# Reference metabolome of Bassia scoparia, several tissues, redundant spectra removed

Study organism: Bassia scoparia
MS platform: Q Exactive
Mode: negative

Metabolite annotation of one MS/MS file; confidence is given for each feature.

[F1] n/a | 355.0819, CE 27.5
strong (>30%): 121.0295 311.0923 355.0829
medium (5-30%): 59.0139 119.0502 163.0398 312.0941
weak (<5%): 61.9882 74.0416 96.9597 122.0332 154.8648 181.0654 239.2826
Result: C19H15O7-; most likely C19H16O7 as [M-H]-. No structure assigned.
Possible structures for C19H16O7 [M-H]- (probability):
- 4-[2-(4-acetylbenzoyl)oxyethoxycarbonyl]benzoic acid, CC(=O)c1ccc(C(=O)OCCOC(=O)c2ccc(C(=O)O)cc2)cc1, p=28%
- not listed, p=72%
Fragment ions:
- 355.0829: C19H15O7- (precursor)
- 311.0923: C18H15O5-
- 163.0398: C9H7O3-
- 121.0295: C7H5O2-
- 119.0502: C8H7O-
- 59.0139: C2H3O2-

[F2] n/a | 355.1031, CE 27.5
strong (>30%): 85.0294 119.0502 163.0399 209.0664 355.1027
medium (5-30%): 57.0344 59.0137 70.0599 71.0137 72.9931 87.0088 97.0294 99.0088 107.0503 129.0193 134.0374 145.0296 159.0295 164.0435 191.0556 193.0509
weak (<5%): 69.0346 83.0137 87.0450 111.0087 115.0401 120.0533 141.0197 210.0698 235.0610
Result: C16H19O9-; most likely C16H20O9 as [M-H]-. No structure assigned.
Fragment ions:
- 355.1027: C16H19O9- (precursor)
- 209.0664: C7H13O7-
- 193.0509: C10H9O4-
- 191.0556: C7H11O6-
- 163.0399: C9H7O3-
- 159.0295: C6H7O5-
- 145.0296: C9H5O2-
- 141.0197: C6H5O4-
- 129.0193: C5H5O4-
- 119.0502: C8H7O-
- 107.0503: C7H7O-
- 99.0088: C4H3O3-
- 97.0294: C5H5O2-
- 87.0088: C3H3O3-
- 85.0294: C4H5O2-
- 72.9931: C2HO3-
- 71.0137: C3H3O2-
- 69.0346: C4H5O-
- 59.0137: C2H3O2-
- 57.0344: C3H5O-

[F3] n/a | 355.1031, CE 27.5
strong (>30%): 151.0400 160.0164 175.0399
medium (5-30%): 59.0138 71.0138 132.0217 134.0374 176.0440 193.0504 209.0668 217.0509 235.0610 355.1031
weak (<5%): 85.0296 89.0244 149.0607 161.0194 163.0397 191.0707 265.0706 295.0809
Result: C16H19O9-; most likely C16H20O9 as [M-H]-. No structure assigned. Class: Cinnamic acids and derivatives.
Possible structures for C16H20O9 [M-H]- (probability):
- COc1cc(C=CC(=O)OC2C(O)OC(CO)C(O)C2O)ccc1O, p=47%
- HY-N2723, COc1cc(C=CC(=O)OCC2OC(O)C(O)C(O)C2O)ccc1O, p=4%
- Feruloyl Hexoside, COc1cc(C=CC(=O)OC2OC(CO)C(O)C(O)C2O)ccc1O, p=4%
- not listed, p=45%
Fragment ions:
- 355.1031: C16H19O9- (precursor)
- 235.0610: C12H11O5-
- 217.0509: C12H9O4-
- 209.0668: C7H13O7-
- 193.0504: C10H9O4-
- 175.0399: C10H7O3-
- 151.0400: C8H7O3-
- 134.0374: C8H6O2-•
- 89.0244: C3H5O3-
- 71.0138: C3H3O2-
- 59.0138: C2H3O2-

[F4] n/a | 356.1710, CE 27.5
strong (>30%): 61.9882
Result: Composition C17H26NO7-; not identified further.

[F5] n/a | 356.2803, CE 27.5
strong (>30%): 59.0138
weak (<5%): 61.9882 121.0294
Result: C20H38NO4-; most likely C20H39NO4 as [M-H]-. No structure assigned.
Fragment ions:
- 59.0138: C2H3O2-

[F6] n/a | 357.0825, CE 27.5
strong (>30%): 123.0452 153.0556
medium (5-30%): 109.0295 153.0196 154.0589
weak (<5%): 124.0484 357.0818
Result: Formula only (level 4): C15H18O10, [M-H]-.
Fragment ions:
- 357.0818: C15H17O10- (precursor)
- 153.0556: C8H9O3-
- 153.0196: C7H5O4-
- 123.0452: C7H7O2-
- 109.0295: C6H5O2-

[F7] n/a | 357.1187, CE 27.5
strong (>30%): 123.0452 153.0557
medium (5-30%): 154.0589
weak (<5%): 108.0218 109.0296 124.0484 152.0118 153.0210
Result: C16H21O9-; most likely C16H22O9 as [M-H]-. No structure assigned. Class: Organooxygen compounds.
Fragment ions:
- 153.0557: C8H9O3-
- 123.0452: C7H7O2-
- 109.0296: C6H5O2-

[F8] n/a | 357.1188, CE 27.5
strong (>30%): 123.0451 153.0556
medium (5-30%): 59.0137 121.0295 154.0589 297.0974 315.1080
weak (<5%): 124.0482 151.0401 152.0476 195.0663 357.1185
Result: Composition C16H21O9-; not identified further. Class: Organooxygen compounds.
Fragment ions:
- 357.1185: C16H21O9- (precursor)
- 195.0663: C10H11O4-
- 153.0556: C8H9O3-
- 123.0451: C7H7O2-
- 121.0295: C7H5O2-
- 59.0137: C2H3O2-

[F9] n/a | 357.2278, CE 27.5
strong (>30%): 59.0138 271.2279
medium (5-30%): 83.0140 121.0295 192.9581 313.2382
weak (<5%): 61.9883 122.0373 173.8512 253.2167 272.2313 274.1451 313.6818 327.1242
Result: C19H33O6-; most likely C19H34O6 as [M-H]-. No structure assigned.
Fragment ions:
- 313.2382: C18H33O4-
- 271.2279: C16H31O3-
- 121.0295: C7H5O2-
- 83.0140: C4H3O2-
- 59.0138: C2H3O2-

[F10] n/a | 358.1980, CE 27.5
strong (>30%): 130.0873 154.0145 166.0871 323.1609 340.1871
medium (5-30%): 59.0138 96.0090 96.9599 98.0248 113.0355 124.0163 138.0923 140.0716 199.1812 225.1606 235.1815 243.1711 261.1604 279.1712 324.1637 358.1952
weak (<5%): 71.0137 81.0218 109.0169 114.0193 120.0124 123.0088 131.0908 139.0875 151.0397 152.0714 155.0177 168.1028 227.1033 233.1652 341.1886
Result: C16H28N3O6-; most likely C16H29N3O6 as [M-H]-. No structure assigned. Class: Polypeptides.
Possible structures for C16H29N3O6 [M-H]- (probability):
- Asp-Ile-Leu, CCC(C)C(NC(=O)C(N)CC(=O)O)C(=O)NC(CC(C)C)C(=O)O, p=8%
- Asp-Ile-Ile, CCC(C)C(NC(=O)C(NC(=O)C(N)CC(=O)O)C(C)CC)C(=O)O, p=6%
- Asp-Leu-Ile, CCC(C)C(NC(=O)C(CC(C)C)NC(=O)C(N)CC(=O)O)C(=O)O, p=6%
- not listed, p=80%
Fragment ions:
- 358.1952: C16H28N3O6- (precursor)
- 323.1609: C16H23N2O5-
- 279.1712: C15H23N2O3-
- 243.1711: C12H23N2O3-
- 235.1815: C14H23N2O-
- 227.1033: C10H15N2O4-
- 225.1606: C12H21N2O2-
- 199.1812: C11H23N2O-
- 166.0871: C9H12NO2-
- 154.0145: C6H4NO4-
- 140.0716: C7H10NO2-
- 138.0923: C8H12NO-
- 130.0873: C6H12NO2-
- 124.0163: C4H2N3O2-
- 113.0355: C4H5N2O2-
- 98.0248: C4H4NO2-
- 96.0090: C4H2NO2-
- 59.0138: C2H3O2-

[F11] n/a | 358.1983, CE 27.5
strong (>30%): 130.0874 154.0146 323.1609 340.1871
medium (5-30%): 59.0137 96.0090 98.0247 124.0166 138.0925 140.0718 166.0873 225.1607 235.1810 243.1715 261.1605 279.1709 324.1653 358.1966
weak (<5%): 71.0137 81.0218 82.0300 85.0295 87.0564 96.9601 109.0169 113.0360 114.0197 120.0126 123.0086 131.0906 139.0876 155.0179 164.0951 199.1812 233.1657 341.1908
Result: C16H28N3O6-; most likely C16H29N3O6 as [M-H]-. No structure assigned. Class: Polypeptides.
Possible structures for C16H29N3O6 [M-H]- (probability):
- Asp-Ile-Leu, CCC(C)C(NC(=O)C(N)CC(=O)O)C(=O)NC(CC(C)C)C(=O)O, p=8%
- Asp-Ile-Ile, CCC(C)C(NC(=O)C(NC(=O)C(N)CC(=O)O)C(C)CC)C(=O)O, p=6%
- Asp-Leu-Ile, CCC(C)C(NC(=O)C(CC(C)C)NC(=O)C(N)CC(=O)O)C(=O)O, p=6%
- not listed, p=80%
Fragment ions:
- 358.1966: C16H28N3O6- (precursor)
- 323.1609: C16H23N2O5-
- 261.1605: C15H21N2O2-
- 243.1715: C12H23N2O3-
- 225.1607: C12H21N2O2-
- 199.1812: C11H23N2O-
- 166.0873: C9H12NO2-
- 154.0146: C6H4NO4-
- 140.0718: C7H10NO2-
- 138.0925: C8H12NO-
- 130.0874: C6H12NO2-
- 113.0360: C4H5N2O2-
- 98.0247: C4H4NO2-
- 96.0090: C4H2NO2-
- 59.0137: C2H3O2-

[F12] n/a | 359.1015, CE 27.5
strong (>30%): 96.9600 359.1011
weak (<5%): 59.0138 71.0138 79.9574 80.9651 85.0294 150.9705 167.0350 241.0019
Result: C12H23O10S-; most likely C12H24O10S as [M-H]-. No structure assigned. Class: Fatty Acyls.
Fragment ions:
- 359.1011: C12H23O10S- (precursor)
- 241.0019: C6H9O8S-
- 96.9600: HO4S-
